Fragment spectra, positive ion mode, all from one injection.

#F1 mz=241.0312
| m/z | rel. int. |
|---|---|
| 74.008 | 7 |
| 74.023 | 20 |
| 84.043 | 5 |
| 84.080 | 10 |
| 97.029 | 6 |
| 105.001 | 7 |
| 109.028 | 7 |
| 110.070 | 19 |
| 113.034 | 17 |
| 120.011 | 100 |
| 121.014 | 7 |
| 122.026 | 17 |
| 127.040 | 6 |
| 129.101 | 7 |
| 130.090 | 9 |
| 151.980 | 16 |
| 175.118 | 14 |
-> Tentative: Cystine (C6H12N2O4S2, [M+H]+), NC(CSSCC(N)C(=O)O)C(=O)O, or a close isomer. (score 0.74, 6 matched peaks). RT 0.3 min.
Fragment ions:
74.023 = C2H4NO2+
120.011 = C3H6NO2S+
122.026 = C3H8NO2S+

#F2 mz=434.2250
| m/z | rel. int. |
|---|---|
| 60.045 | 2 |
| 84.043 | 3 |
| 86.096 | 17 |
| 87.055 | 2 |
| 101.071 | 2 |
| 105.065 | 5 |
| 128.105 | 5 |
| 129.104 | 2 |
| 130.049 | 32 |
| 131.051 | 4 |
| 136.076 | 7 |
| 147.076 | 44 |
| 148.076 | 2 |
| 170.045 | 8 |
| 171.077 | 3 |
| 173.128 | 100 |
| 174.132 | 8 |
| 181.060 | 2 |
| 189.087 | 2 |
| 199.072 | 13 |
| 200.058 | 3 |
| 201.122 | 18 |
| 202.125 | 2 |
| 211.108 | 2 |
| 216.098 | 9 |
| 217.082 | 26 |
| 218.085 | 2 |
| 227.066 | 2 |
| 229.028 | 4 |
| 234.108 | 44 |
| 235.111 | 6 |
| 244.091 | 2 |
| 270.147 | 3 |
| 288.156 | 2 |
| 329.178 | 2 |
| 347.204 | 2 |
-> Likely formula C17H31N5O8 ([M+H]+, ion C17H32N5O8+). Estimated probability 0.99. RT 0.4 min.
Chance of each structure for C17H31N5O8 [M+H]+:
CCC(C)C(NC(=O)C(N)CO)C(=O)NC(CO)C(=O)NC(CCC(N)=O)C(=O)O (in silico), p=8%
CC(C)CC(NC(=O)C(N)CO)C(=O)NC(CO)C(=O)NC(CCC(N)=O)C(=O)O (in silico), p=7%
not listed, p=85%
Fragment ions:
86.096 = C5H12N+
105.065 = C3H9N2O2+
128.105 = C7H14NO+
130.049 = C5H8NO3+
147.076 = C5H11N2O3+
173.128 = C8H17N2O2+
201.122 = C9H17N2O3+

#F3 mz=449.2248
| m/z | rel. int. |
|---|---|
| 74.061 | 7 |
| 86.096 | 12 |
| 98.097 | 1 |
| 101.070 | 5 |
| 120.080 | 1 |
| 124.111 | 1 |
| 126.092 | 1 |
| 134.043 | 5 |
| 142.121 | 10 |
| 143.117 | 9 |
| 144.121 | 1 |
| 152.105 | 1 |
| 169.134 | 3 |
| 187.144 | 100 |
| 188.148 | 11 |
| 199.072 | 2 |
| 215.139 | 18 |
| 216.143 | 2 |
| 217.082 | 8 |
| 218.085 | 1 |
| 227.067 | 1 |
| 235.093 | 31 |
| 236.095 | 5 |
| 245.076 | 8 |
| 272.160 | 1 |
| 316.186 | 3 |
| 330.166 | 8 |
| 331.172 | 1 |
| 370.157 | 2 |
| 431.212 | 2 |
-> Likely formula C18H32N4O9 ([M+H]+, ion C18H33N4O9+). Estimated probability 0.99. RT 0.7 min.
Chance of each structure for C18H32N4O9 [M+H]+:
CC(C)CC(NC(=O)C(N)C(C)O)C(=O)NC(C(=O)NC(CC(=O)O)C(=O)O)C(C)O (in silico), p=11%
CCC(C)C(NC(=O)C(N)C(C)O)C(=O)NC(C(=O)NC(CC(=O)O)C(=O)O)C(C)O (in silico), p=7%
not listed, p=82%
Fragment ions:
74.061 = C3H8NO+
86.096 = C5H12N+
101.070 = C4H9N2O+
134.043 = C4H8NO4+
142.121 = C8H16NO+
143.117 = C7H15N2O+
187.144 = C9H19N2O2+
215.139 = C10H19N2O3+
217.082 = C8H13N2O5+
245.076 = C9H13N2O6+

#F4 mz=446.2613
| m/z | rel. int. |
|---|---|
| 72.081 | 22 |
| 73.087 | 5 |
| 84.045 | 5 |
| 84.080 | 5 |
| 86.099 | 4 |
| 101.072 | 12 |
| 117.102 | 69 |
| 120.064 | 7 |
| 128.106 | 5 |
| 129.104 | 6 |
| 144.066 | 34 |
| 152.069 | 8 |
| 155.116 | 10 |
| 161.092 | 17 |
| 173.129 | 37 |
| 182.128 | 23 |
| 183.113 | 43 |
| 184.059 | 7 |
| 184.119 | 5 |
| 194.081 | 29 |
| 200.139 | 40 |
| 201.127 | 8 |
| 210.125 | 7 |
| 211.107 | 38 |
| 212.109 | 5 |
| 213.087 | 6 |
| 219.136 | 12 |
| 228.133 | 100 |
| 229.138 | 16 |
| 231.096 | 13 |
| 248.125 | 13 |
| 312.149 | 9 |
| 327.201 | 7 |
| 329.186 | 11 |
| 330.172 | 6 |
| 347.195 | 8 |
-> Likely formula C19H35N5O7 ([M+H]+, ion C19H36N5O7+). Estimated probability 0.96. RT 0.9 min.
Chance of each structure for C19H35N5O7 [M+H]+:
CC(C)C(N)C(=O)NC(CCC(N)=O)C(=O)NC(C(=O)NC(C(=O)O)C(C)O)C(C)C (in silico), p=19%
not listed, p=81%
Fragment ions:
72.081 = C4H10N+
84.045 = C4H6NO+
84.080 = C5H10N+
101.072 = C4H9N2O+
117.102 = C5H13N2O+
120.064 = C4H10NO3+
128.106 = C7H14NO+
144.066 = C6H10NO3+
152.069 = C8H10NO2+
155.116 = C8H15N2O+
161.092 = C6H13N2O3+
183.113 = C9H15N2O2+
194.081 = C10H12NO3+
201.127 = C14H17O+
210.125 = C15H16N+
211.107 = C10H15N2O3+
213.087 = C9H13N2O4+
219.136 = C14H19O2+
231.096 = C9H15N2O5+
312.149 = C9H22N5O7+
327.201 = C15H27N4O4+
330.172 = C13H24N5O5+

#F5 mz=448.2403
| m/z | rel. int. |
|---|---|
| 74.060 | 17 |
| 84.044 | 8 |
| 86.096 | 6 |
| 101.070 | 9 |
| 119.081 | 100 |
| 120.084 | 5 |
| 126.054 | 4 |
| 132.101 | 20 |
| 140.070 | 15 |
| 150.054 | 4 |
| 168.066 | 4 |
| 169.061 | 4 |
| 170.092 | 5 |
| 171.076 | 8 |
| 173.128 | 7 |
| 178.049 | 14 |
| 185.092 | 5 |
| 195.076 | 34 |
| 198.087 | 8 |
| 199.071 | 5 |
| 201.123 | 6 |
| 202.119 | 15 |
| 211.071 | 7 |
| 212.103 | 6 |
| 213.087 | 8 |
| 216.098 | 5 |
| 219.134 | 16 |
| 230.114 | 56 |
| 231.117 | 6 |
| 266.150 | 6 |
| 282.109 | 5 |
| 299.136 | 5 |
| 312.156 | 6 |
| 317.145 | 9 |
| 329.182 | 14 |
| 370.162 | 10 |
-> Likely formula C18H33N5O8 ([M+H]+, ion C18H34N5O8+). Estimated probability 0.99. RT 1.0 min.
Chance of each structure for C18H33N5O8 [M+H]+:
CC(C)CC(NC(=O)C(CO)NC(=O)C(CCC(N)=O)NC(=O)C(N)C(C)O)C(=O)O (in silico), p=15%
CCC(C)C(NC(=O)C(CO)NC(=O)C(CCC(N)=O)NC(=O)C(N)C(C)O)C(=O)O (in silico), p=5%
not listed, p=80%
Fragment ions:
74.060 = C3H8NO+
84.044 = C4H6NO+
86.096 = C5H12N+
101.070 = C4H9N2O+
119.081 = C4H11N2O2+
126.054 = C6H8NO2+
132.101 = C6H14NO2+
140.070 = C7H10NO2+
150.054 = C8H8NO2+
170.092 = C7H12N3O2+
171.076 = C7H11N2O3+
173.128 = C8H17N2O2+
178.049 = C9H8NO3+
185.092 = C8H13N2O3+
195.076 = C9H11N2O3+
201.123 = C9H17N2O3+
211.071 = C9H11N2O4+
299.136 = C17H19N2O3+

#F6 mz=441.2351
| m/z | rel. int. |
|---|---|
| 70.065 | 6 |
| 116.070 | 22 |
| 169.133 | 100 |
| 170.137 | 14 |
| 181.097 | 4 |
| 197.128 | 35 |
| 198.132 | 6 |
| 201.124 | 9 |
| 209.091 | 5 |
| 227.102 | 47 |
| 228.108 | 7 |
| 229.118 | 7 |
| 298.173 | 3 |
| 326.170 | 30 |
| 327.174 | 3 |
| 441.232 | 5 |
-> Likely formula C20H32N4O7 ([M+H]+, ion C20H33N4O7+). Estimated probability 0.98. RT 1.2 min.
Chance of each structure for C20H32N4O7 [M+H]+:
CC(C)C(NC(=O)C1CCCN1)C(=O)NC(CCC(=O)O)C(=O)N1CCCC1C(=O)O (in silico), p=22%
not listed, p=78%
Fragment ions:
70.065 = C4H8N+
116.070 = C5H10NO2+
169.133 = C9H17N2O+
197.128 = C10H17N2O2+
209.091 = C10H13N2O3+
229.118 = C10H17N2O4+
326.170 = C15H24N3O5+
441.232 = precursor

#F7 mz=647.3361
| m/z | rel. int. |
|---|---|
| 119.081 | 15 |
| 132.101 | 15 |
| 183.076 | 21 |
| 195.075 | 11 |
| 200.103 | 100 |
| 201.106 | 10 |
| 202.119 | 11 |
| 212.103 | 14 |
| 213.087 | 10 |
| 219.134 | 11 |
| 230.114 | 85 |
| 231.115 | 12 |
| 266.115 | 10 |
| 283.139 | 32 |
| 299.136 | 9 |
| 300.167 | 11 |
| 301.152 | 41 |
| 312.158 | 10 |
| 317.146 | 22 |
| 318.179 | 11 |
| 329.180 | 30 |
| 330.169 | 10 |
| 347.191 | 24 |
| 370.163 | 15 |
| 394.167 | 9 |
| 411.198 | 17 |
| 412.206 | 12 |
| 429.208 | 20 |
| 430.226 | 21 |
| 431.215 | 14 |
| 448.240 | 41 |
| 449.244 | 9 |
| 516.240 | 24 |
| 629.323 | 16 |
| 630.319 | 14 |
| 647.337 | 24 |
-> Likely formula C26H46N8O11 ([M+H]+, ion C26H47N8O11+). Likely class: Carboxylic acids and derivatives. Estimated probability 0.94. RT 1.4 min.
Chance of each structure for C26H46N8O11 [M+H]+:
CC(C)CC(NC(=O)C(CO)NC(=O)C(CCC(N)=O)NC(=O)C(NC(=O)C(CCC(N)=O)NC(=O)C(C)N)C(C)O)C(=O)O (in silico), p=19%
not listed, p=81%
Fragment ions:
119.081 = C4H11N2O2+
132.101 = C6H14NO2+
183.076 = C8H11N2O3+
195.075 = C9H11N2O3+
300.167 = C17H22N3O2+
318.179 = C17H24N3O3+
370.163 = C10H24N7O8+
629.323 = C26H45N8O10+
647.337 = precursor

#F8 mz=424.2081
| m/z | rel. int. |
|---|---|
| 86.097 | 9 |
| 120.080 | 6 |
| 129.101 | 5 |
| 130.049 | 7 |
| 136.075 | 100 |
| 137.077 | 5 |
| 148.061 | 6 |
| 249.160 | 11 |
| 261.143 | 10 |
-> Likely formula C20H29N3O7 ([M+H]+, ion C20H30N3O7+). Estimated probability 0.99. RT 1.6 min.
Chance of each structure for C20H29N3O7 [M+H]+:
Tyr-Leu-Glu, CC(C)CC(NC(=O)C(N)Cc1ccc(O)cc1)C(=O)NC(CCC(=O)O)C(=O)O, p=49%
Tyr-Ile-Glu, CCC(C)C(NC(=O)C(N)Cc1ccc(O)cc1)C(=O)NC(CCC(=O)O)C(=O)O, p=5%
not listed, p=46%
Fragment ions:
86.097 = C5H12N+
130.049 = C5H8NO3+
136.075 = C8H10NO+
249.160 = C19H21+
261.143 = C11H21N2O5+

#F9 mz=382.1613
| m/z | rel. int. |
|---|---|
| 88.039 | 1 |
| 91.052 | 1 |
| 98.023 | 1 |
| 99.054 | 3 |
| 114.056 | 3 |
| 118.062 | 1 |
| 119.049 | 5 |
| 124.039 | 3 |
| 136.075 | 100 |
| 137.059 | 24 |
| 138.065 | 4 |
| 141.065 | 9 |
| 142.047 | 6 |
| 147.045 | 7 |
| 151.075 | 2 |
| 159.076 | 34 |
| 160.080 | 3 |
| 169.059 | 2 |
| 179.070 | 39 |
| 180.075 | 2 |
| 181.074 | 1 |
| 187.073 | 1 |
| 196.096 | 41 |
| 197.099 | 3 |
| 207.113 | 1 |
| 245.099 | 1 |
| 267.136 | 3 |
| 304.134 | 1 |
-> Likely formula C17H23N3O7 ([M+H]+, ion C17H24N3O7+). Estimated probability 1.00. RT 1.8 min.
Chance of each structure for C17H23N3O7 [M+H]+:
COC(=O)C(Cc1ccc(O)cc1)NC(=O)C(C)NC(=O)C(N)CC(=O)O (in silico), p=22%
not listed, p=78%
Fragment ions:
119.049 = C8H7O+
136.075 = C8H10NO+
137.059 = C8H9O2+
141.065 = C6H9N2O2+
142.047 = C6H8NO3+
159.076 = C6H11N2O3+
179.070 = C10H11O3+
196.096 = C10H14NO3+

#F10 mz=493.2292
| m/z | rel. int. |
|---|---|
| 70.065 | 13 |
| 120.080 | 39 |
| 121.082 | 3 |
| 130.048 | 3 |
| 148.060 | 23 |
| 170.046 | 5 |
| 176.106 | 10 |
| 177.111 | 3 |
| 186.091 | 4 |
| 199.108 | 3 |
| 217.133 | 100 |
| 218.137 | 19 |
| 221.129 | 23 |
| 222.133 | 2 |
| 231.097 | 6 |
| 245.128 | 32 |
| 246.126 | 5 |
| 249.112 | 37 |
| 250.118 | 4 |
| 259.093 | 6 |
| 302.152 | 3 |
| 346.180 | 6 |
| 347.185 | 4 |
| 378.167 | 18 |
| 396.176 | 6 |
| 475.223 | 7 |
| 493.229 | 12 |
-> Likely formula C23H32N4O8 ([M+H]+, ion C23H33N4O8+). Estimated probability 1.00. RT 1.9 min.
Chance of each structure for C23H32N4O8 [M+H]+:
CC(O)C(NC(=O)C(Cc1ccccc1)NC(=O)C1CCCN1)C(=O)NC(CCC(=O)O)C(=O)O (in silico), p=20%
not listed, p=80%
Fragment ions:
70.065 = C4H8N+
148.060 = C5H10NO4+
176.106 = C11H14NO+
186.091 = C12H12NO+
217.133 = C13H17N2O+
221.129 = C17H17+
246.126 = C18H16N+
346.180 = C16H28NO7+
493.229 = precursor

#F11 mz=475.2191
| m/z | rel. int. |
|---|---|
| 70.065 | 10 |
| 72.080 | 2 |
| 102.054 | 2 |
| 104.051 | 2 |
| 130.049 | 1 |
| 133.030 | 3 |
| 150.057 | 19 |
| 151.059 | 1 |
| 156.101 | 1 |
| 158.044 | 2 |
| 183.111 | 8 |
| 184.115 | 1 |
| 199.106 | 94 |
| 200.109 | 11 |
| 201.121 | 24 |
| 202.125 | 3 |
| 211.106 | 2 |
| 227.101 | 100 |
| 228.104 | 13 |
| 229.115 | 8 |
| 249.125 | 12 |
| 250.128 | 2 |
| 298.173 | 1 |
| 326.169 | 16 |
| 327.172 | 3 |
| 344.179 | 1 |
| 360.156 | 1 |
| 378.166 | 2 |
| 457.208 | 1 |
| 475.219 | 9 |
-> Likely formula C20H34N4O7S ([M+H]+, ion C20H35N4O7S+). Likely class: Polypeptides. Estimated probability 1.00. RT 2.4 min.
Chance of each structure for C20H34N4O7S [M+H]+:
CSCCC(NC(=O)C(NC(=O)C(CCC(=O)O)NC(=O)C1CCCN1)C(C)C)C(=O)O (in silico), p=23%
not listed, p=77%
Fragment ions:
70.065 = C4H8N+
150.057 = C5H12NO2S+
183.111 = C9H15N2O2+
199.106 = C9H15N2O3+
201.121 = C9H17N2O3+
227.101 = C10H15N2O4+
229.115 = C10H17N2O4+
475.219 = precursor

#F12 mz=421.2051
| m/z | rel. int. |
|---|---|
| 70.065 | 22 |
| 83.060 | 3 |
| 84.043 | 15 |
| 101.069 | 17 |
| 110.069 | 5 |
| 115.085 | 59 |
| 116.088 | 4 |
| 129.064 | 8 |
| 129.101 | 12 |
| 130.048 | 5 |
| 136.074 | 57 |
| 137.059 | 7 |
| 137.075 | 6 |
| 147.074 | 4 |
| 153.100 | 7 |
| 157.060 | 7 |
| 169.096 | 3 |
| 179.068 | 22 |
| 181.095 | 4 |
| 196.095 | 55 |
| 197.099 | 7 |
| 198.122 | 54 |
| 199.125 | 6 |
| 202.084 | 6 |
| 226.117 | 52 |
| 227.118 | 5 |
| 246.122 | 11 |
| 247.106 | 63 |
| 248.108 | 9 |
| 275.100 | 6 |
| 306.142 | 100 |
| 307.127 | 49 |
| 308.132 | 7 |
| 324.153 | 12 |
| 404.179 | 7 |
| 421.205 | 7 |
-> Likely formula C20H28N4O6 ([M+H]+, ion C20H29N4O6+). Estimated probability 0.99. RT 2.5 min.
Chance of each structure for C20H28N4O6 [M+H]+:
COC(=O)C(Cc1ccc(O)cc1)NC(=O)C(CCC(N)=O)NC(=O)C1CCCN1 (in silico), p=22%
not listed, p=78%
Fragment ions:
70.065 = C4H8N+
84.043 = C4H6NO+
101.069 = C4H9N2O+
110.069 = C5H8N3+
115.085 = C5H11N2O+
129.064 = C5H9N2O2+
130.048 = C5H8NO3+
136.074 = C8H10NO+
137.059 = C8H9O2+
153.100 = C8H13N2O+
157.060 = C6H9N2O3+
179.068 = C10H11O3+
196.095 = C10H14NO3+
198.122 = C9H16N3O2+
202.084 = C12H12NO2+
226.117 = C10H16N3O3+
246.122 = C13H16N3O2+
247.106 = C13H15N2O3+
275.100 = C14H15N2O4+
306.142 = C15H20N3O4+
307.127 = C15H19N2O5+
324.153 = C15H22N3O5+
404.179 = C20H26N3O6+
421.205 = precursor

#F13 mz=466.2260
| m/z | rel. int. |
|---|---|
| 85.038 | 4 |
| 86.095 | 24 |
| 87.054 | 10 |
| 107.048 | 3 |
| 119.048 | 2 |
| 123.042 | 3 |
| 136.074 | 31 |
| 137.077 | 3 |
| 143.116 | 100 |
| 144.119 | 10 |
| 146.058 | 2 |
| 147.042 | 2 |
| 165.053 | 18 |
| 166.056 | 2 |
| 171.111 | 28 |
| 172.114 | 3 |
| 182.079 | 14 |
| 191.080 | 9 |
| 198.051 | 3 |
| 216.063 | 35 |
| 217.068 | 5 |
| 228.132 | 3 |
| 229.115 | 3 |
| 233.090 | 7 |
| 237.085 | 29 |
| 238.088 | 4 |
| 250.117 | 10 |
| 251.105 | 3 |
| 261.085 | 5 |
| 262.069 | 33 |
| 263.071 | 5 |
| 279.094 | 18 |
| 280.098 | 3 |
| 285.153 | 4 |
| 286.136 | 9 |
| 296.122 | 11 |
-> Likely formula C21H31N5O7 ([M+H]+, ion C21H32N5O7+). Estimated probability 0.92. RT 2.7 min.
Chance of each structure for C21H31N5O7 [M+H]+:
CC(C)CC(NC(=O)CN)C(=O)NC(CC(N)=O)C(=O)NC(Cc1ccc(O)cc1)C(=O)O (in silico), p=17%
CCC(C)C(NC(=O)CN)C(=O)NC(CC(N)=O)C(=O)NC(Cc1ccc(O)cc1)C(=O)O (in silico), p=3%
not listed, p=80%
Fragment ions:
85.038 = C3H5N2O+
86.095 = C5H12N+
87.054 = C3H7N2O+
136.074 = C8H10NO+
143.116 = C7H15N2O+
165.053 = C9H9O3+
171.111 = C8H15N2O2+
182.079 = C9H12NO3+
191.080 = C10H11N2O2+
216.063 = C12H10NO3+
233.090 = C12H13N2O3+
237.085 = C11H13N2O4+
250.117 = C12H16N3O3+
261.085 = C13H13N2O4+
262.069 = C13H12NO5+
279.094 = C13H15N2O5+
286.136 = C12H20N3O5+
296.122 = C13H18N3O5+

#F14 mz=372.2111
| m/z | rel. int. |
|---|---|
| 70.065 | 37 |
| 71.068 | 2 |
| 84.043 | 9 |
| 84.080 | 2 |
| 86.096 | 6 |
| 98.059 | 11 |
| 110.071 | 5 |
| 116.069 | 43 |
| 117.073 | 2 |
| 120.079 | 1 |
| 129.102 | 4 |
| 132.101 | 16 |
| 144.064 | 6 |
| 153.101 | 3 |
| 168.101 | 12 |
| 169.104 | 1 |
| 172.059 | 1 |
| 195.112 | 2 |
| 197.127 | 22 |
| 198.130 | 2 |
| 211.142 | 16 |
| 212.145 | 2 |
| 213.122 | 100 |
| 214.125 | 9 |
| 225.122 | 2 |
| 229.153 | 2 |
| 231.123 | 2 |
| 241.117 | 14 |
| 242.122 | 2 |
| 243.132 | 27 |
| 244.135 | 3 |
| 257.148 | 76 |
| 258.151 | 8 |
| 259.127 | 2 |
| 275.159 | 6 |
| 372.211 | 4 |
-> Likely formula C17H29N3O6 ([M+H]+, ion C17H30N3O6+). Estimated probability 0.99. RT 2.7 min.
Fragment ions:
70.065 = C4H8N+
84.043 = C4H6NO+
86.096 = C5H12N+
98.059 = C5H8NO+
110.071 = C5H8N3+
116.069 = C5H10NO2+
132.101 = C6H14NO2+
144.064 = C6H10NO3+
168.101 = C9H14NO2+
197.127 = C10H17N2O2+
211.142 = C11H19N2O2+
213.122 = C10H17N2O3+
241.117 = C11H17N2O4+
243.132 = C11H19N2O4+
257.148 = C12H21N2O4+
275.159 = C12H23N2O5+
372.211 = precursor

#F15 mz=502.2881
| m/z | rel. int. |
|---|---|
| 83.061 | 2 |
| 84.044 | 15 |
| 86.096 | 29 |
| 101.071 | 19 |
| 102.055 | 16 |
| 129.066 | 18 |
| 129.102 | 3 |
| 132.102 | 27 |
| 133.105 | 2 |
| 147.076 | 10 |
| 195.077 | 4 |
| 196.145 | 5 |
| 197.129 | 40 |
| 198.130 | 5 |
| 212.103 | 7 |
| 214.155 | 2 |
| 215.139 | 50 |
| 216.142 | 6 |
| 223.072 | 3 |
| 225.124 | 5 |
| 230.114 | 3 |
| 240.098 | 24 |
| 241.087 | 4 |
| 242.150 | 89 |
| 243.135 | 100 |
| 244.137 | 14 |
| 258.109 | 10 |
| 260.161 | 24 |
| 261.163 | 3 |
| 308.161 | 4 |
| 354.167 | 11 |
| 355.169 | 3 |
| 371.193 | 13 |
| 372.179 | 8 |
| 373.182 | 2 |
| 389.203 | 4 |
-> Ion formula C22H40N5O8+; adduct and structure open. Estimated probability 0.96. RT 2.8 min.
Fragment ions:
84.044 = C4H6NO+
86.096 = C5H12N+
101.071 = C4H9N2O+
102.055 = C4H8NO2+
129.066 = C5H9N2O2+
132.102 = C6H14NO2+
147.076 = C5H11N2O3+
243.135 = C16H19O2+
371.193 = C21H27N2O4+

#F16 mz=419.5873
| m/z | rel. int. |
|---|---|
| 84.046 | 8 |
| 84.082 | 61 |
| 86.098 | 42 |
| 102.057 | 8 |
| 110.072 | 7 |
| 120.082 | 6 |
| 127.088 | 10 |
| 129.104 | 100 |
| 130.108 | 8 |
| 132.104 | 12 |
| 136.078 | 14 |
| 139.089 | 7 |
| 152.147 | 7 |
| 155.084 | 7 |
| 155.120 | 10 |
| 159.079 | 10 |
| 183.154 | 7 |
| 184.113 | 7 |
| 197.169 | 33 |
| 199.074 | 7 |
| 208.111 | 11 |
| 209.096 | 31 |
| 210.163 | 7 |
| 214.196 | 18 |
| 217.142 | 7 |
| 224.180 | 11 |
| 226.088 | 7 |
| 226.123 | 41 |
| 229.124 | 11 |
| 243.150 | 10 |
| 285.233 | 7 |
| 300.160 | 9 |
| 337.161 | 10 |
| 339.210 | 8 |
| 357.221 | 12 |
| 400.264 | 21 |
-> Unassigned. RT 3.1 min.

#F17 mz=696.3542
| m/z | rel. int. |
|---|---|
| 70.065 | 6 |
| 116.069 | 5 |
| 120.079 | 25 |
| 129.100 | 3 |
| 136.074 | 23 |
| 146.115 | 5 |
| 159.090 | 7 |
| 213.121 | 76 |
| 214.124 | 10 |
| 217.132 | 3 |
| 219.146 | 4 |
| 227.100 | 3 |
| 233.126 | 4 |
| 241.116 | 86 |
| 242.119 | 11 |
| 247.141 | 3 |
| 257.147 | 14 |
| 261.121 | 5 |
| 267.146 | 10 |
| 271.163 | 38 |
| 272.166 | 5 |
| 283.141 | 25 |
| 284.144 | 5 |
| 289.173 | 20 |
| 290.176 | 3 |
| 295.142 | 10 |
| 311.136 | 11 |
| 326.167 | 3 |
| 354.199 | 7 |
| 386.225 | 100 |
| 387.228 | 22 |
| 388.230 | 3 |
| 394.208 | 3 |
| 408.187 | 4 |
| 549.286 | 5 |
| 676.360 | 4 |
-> No annotation. RT 4.3 min.

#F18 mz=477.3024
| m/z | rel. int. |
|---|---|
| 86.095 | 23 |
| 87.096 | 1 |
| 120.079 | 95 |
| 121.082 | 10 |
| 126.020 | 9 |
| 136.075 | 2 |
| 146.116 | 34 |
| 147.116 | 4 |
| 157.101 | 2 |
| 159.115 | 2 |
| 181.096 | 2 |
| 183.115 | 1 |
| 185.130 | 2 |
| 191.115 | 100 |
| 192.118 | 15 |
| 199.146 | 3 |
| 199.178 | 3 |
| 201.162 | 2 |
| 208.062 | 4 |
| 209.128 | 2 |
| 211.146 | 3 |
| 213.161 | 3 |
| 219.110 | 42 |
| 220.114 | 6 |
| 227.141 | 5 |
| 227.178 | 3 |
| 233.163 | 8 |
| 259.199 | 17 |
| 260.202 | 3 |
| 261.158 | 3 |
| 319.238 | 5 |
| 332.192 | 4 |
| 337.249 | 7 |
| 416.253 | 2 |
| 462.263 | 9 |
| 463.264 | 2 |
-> Likely formula C25H40N4O5 ([M+H]+, ion C25H41N4O5+). Estimated probability 0.97. RT 4.4 min.
Chance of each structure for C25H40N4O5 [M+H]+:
COC(=O)C(CC(C)C)NC(=O)C(CC(C)C)NC(=O)C(Cc1ccccc1)NC(=O)C(C)N (in silico), p=20%
not listed, p=80%
Fragment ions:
86.095 = C5H12N+
146.116 = C7H16NO2+
191.115 = C11H15N2O+
219.110 = C12H15N2O2+
227.141 = C16H19O+
233.163 = C14H21N2O+
259.199 = C13H27N2O3+
332.192 = C18H26N3O3+

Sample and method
Source: Mus musculus
MS platform: impact
Preparation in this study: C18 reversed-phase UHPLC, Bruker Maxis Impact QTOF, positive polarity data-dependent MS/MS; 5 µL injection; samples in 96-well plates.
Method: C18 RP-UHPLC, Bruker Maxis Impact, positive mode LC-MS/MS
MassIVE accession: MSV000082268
